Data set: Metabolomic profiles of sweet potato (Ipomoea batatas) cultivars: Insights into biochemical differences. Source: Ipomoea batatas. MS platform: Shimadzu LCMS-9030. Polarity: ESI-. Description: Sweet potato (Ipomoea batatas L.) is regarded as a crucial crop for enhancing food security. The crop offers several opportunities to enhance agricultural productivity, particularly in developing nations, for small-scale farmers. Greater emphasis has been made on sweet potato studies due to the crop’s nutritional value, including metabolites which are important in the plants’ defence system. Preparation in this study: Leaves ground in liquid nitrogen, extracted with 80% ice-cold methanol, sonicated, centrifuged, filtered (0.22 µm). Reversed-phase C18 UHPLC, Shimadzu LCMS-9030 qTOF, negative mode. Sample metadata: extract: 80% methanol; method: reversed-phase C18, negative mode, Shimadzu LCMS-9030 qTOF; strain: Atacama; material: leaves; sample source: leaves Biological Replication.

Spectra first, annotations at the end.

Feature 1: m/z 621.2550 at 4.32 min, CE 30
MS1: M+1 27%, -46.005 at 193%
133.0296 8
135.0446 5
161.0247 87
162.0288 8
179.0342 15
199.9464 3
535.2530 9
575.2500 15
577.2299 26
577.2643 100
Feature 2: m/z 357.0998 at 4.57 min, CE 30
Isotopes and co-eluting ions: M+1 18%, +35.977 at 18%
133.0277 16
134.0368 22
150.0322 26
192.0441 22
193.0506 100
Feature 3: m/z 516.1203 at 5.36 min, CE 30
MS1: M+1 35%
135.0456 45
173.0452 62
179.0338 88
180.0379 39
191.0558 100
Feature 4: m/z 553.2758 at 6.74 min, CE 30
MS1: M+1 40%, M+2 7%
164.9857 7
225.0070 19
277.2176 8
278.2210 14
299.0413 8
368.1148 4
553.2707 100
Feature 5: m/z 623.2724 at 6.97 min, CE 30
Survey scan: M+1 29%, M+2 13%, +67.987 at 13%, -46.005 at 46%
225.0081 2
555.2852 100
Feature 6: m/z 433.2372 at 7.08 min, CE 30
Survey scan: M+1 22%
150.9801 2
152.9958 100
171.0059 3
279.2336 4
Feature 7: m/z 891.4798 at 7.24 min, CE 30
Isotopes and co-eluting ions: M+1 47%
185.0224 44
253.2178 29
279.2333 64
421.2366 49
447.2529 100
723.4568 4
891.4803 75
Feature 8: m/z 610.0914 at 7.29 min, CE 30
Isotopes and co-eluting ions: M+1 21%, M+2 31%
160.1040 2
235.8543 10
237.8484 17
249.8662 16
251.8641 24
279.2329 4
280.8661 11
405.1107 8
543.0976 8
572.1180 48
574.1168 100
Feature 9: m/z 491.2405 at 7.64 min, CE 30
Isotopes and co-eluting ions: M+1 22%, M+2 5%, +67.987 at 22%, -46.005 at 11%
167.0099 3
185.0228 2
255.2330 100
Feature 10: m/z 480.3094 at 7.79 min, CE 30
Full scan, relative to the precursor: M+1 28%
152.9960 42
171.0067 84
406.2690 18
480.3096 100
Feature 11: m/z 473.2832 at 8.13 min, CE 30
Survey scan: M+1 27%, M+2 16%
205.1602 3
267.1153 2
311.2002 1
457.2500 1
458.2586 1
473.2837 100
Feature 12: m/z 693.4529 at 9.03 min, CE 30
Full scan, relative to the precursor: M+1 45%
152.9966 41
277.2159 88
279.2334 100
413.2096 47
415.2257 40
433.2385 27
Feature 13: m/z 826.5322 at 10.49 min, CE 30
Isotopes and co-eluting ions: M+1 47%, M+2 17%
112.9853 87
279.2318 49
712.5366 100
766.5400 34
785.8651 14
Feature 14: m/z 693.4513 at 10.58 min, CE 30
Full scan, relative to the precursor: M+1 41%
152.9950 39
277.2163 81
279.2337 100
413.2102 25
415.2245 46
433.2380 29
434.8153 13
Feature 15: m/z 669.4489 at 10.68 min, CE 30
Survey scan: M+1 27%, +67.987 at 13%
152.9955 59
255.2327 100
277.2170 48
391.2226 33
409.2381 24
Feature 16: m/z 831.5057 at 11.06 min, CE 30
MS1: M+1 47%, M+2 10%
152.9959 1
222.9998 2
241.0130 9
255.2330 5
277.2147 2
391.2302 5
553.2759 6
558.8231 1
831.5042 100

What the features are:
1 (621.2550): Ion formula C31H41O13-; adduct and structure open.
Peaks:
- 133.0296 = C8H5O2-
- 135.0446 = C8H7O2-
- 161.0247 = C9H5O3-
- 179.0342 = C9H7O4-
- 535.2530 = C28H39O10- (loss of C3H2O3)
- 575.2500 = C30H39O11- (loss of CH2O2)
- 577.2299 = C29H37O12- (loss of C2H4O)
- 577.2643 = C30H41O11- (loss of CO2)
2 (357.0998): Likely formula C19H18O7 ([M-H]-, ion C19H17O7-).
Peaks:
- 134.0368 = C8H6O2-•
- 150.0322 = C8H6O3-•
- 193.0506 = C10H9O4- (loss of C9H8O3)
3 (516.1203): The ion is best explained as C18H27FNO13S-.
Peaks:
- 173.0452 = C7H9O5-
- 191.0558 = C7H11O6-
4 (553.2758): No annotation.
5 (623.2724): Ion formula C26H48NaO13S-; adduct and structure open. Likely class: Glycerolipids. This ion alone may not settle the call.
Peaks:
- 555.2852 = C25H47O11S- (loss of CHNaO2)
6 (433.2372): Ion formula C21H38O7P-; adduct and structure open. Likely class: Glycerophospholipids.
Peaks:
- 152.9958 = C3H6O5P-
7 (891.4798): Unknown.
8 (610.0914): No confident match or formula.
9 (491.2405): Ion formula C21H41NaO9P-; adduct and structure open. This ion alone may not settle the call.
Peaks:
- 255.2330 = C16H31O2-
10 (480.3094): Ion formula C23H47NO7P-; adduct and structure open. Likely class: Glycerophospholipids.
Peaks:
- 152.9960 = C3H6O5P-
- 171.0067 = C3H8O6P-
- 480.3096 = C23H47NO7P- (precursor)
11 (473.2832): Ion formula C28H42O4P-; adduct and structure open.
Peaks:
- 205.1602 = C14H21O-
- 267.1153 = C14H20O3P-
- 457.2500 = C27H38O4P- (loss of CH4)
- 458.2586 = C27H39O4P-•
- 473.2837 = C28H42O4P- (precursor)
12 (693.4529): Head-group and chain ions give phosphatidic acid: PA 18:2_18:3, C39H67O8P, [M-H]-.
Peaks:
- 152.9966 = C3H6O5P-
- 277.2159 = C18H29O2-
- 279.2334 = C18H31O2-
- 413.2096 = C21H34O6P-
- 415.2257 = C21H36O6P-
13 (826.5322): Ion formula C42H77NNaO13-; adduct and structure open. This ion alone may not settle the call.
Peaks:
- 112.9853 = C2H2NaO4-
- 279.2318 = C18H31O2-
- 712.5366 = C40H74NO9- (loss of C2H3NaO4)
14 (693.4513): PA 18:2_18:3, C39H67O8P, [M-H]-; phosphatidic acid by its class-specific fragments.
Peaks:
- 152.9950 = C3H6O5P-
- 277.2163 = C18H29O2-
- 413.2102 = C21H34O6P-
- 415.2245 = C21H36O6P-
15 (669.4489): Level 3: PA 16:0_18:3 | C37H67O8P | [M-H]-.
Peaks:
- 152.9955 = C3H6O5P-
- 255.2327 = C16H31O2-
- 277.2170 = C18H29O2-
16 (831.5057): Likely formula C43H77O13P ([M-H]-, ion C43H76O13P-). Likely class: Glycerophospholipids.
Peaks:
- 152.9959 = C3H6O5P-
- 255.2330 = C16H31O2-
- 553.2759 = C25H46O11P-
- 831.5042 = C43H76O13P- (precursor)
